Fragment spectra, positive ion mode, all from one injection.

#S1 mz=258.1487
104.1071 (5, C5H14NO+), 113.0597 (5, C6H9O2+), 118.0863 (15, C5H12NO2+), 119.0491 (11, C8H7O+), 183.1015 (5), 195.0795 (5, C14H11O+ (C2H9NO lost)), 213.0909 (100, C14H13O2+ (C2H7N lost)), 258.1489 (31, C16H20NO2+ (precursor))
Call: Ion C16H20NO2+, likely [M+H]+ of C16H19NO2; structure open. RT = 2.6 min.
Ranked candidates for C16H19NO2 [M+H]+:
  11% 4-[2-(dimethylamino)-1-(4-hydroxyphenyl)ethyl]phenol, CN(C)CC(c1ccc(O)cc1)c1ccc(O)cc1
  3% 4-[2-(ethylamino)-2-(4-hydroxyphenyl)ethyl]phenol, CCNC(Cc1ccc(O)cc1)c1ccc(O)cc1
  86% something else

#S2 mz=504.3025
85.0285 (7, C4H5O2+), 87.0441 (27, C4H7O2+), 89.0597 (100, C4H9O2+), 91.9064 (7), 99.0440 (6, C5H7O2+), 103.0391 (24, C4H7O3+), 104.9992 (6), 117.0546 (40, C5H9O3+), 129.0545 (27, C6H9O3+), 131.0707 (8, C6H11O3+), 133.0858 (89), 173.0806 (7, C8H13O4+), 173.9864 (5), 175.0966 (6, C8H15O4+), 177.1114 (23), 272.7491 (5), 434.9138 (5), 481.0425 (11), 487.2740 (12, C21H43O12+ (NH3 lost))
Call: Ion C21H46NO12+, likely [M+NH4]+ of C21H42O12; structure open. Likely class: Carboxylic acids and derivatives. RT = 2.6 min.
Ranked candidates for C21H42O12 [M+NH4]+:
  14% O=C(O)CCOCCOCCOCCOCCOCCOCCOCCOCCOCCO
  7% COC(=O)COCCOCCOCCOCCOCCOCCOCCOCCOCCO
  79% something else

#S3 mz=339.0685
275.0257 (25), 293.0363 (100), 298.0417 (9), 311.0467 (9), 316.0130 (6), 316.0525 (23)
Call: Unknown. RT = 2.7 min

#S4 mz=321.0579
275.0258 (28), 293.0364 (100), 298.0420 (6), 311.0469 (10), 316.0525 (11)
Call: No confident match or formula. RT = 2.7 min

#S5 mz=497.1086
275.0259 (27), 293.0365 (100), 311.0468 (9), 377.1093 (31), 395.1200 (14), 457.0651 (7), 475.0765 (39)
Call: Not annotated. RT = 2.7 min

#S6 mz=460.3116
87.0441 (7, C4H7O2+), 89.0597 (100, C4H9O2+), 133.0858 (79), 177.1122 (16), 184.0733 (5), 221.1396 (4), 239.1485 (5, C10H23O6+), 327.2019 (30, C14H31O8+), 385.2425 (8, C17H37O9+ (C3H9NO lost)), 443.2841 (8, C20H43O10+ (NH3 lost))
Call: Ion C20H46NO10+, likely [M+NH4]+ of C20H42O10; structure open. Likely class: Organooxygen compounds. RT = 2.7 min.
Ranked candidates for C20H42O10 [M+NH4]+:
  9% CC(O)COC(C)COCCOCCOCCOCCOCCOCCOCCO (in silico)
  6% CC(CO)OCC(C)OCCOCCOCCOCCOCCOCCOCCO (in silico)
  85% something else

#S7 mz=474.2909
87.0441 (100, C4H7O2+), 89.0597 (23, C4H9O2+), 133.0859 (17), 293.0363 (5), 457.2654 (4, C20H41O11+ (NH3 lost))
Call: Ion C20H44NO11+, likely [M+NH4]+ of C20H40O11; structure open. Likely class: Organooxygen compounds. RT = 2.7 min.
Ranked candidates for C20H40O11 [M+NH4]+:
  23% CC(=O)OCCOCCOCCOCCOCCOCCOCCOCCOCCO (in silico)
  77% something else

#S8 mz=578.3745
87.0439 (12, C4H7O2+), 89.0597 (100, C4H9O2+), 131.0701 (4, C6H11O3+), 133.0858 (70), 147.1013 (4, C7H15O3+), 177.1119 (20), 221.1385 (6, C10H21O5+), 503.3044 (7, C22H47O12+ (C3H9NO lost))
Call: Ion C25H56NO13+, likely [M+NH4]+ of C25H52O13; structure open. RT = 2.7 min.
Ranked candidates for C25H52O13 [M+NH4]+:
  30% COCCOCCOCCOCCOCCOCCOCCOCCOCCOCCOCCOCCO
  13% CC(O)COCCOCCOCCOCCOCCOCCOCCOCCOCCOCCOCCO
  4% OCCCOCCOCCOCCOCCOCCOCCOCCOCCOCCOCCOCCO (in silico)
  53% something else

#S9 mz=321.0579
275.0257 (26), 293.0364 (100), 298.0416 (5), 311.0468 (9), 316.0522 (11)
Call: No confident match or formula. RT = 2.7 min

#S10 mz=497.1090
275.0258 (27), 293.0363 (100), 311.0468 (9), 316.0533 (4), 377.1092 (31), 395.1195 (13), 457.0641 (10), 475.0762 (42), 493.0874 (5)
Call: Unknown. RT = 2.8 min

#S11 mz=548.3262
87.0442 (8, C4H7O2+), 89.0597 (100, C4H9O2+), 117.0546 (31, C5H9O3+), 131.0705 (4, C6H11O3+), 133.0858 (68), 177.1121 (23), 415.2543 (11, C18H39O10+)
Call: Ion C23H50NO13+, likely [M+NH4]+ of C23H46O13; structure open. Likely class: Carboxylic acids and derivatives. RT = 2.8 min.
Ranked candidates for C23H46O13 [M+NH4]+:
  20% O=C(O)CCOCCOCCOCCOCCOCCOCCOCCOCCOCCOCCO
  12% COC(=O)COCCOCCOCCOCCOCCOCCOCCOCCOCCOCCO
  11% O=COCCOCCOCCOCCOCCOCCOCCOCCOCCOCCOCCO (in silico)
  57% something else

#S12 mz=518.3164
87.0441 (100, C4H7O2+), 89.0597 (48, C4H9O2+), 99.0441 (8, C5H7O2+), 117.0545 (22, C5H9O3+), 129.0546 (5, C6H9O3+), 131.0698 (12, C6H11O3+), 133.0858 (36), 177.1121 (7), 219.1228 (4, C10H19O5+), 501.2888 (5, C22H45O12+ (NH3 lost))
Call: Ion C22H48NO12+, likely [M+NH4]+ of C22H44O12; structure open. Likely class: Carboxylic acids and derivatives. RT = 2.8 min.
Ranked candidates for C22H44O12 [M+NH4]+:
  21% CC(=O)OCCOCCOCCOCCOCCOCCOCCOCCOCCOCCO (in silico)
  3% COC(=O)CCOCCOCCOCCOCCOCCOCCOCCOCCOCCO
  76% something else

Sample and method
Source: Tunicata
Acquired on: Q Exactive
Preparation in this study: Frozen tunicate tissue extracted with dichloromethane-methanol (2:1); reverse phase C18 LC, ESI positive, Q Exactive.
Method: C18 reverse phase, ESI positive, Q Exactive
Material: tunicate tissue
Extract: dichloromethane-methanol (2:1)
Strain: Didemnum sp - Orange
Data set: IIN OSU South African Tunicate samples curated
Accession: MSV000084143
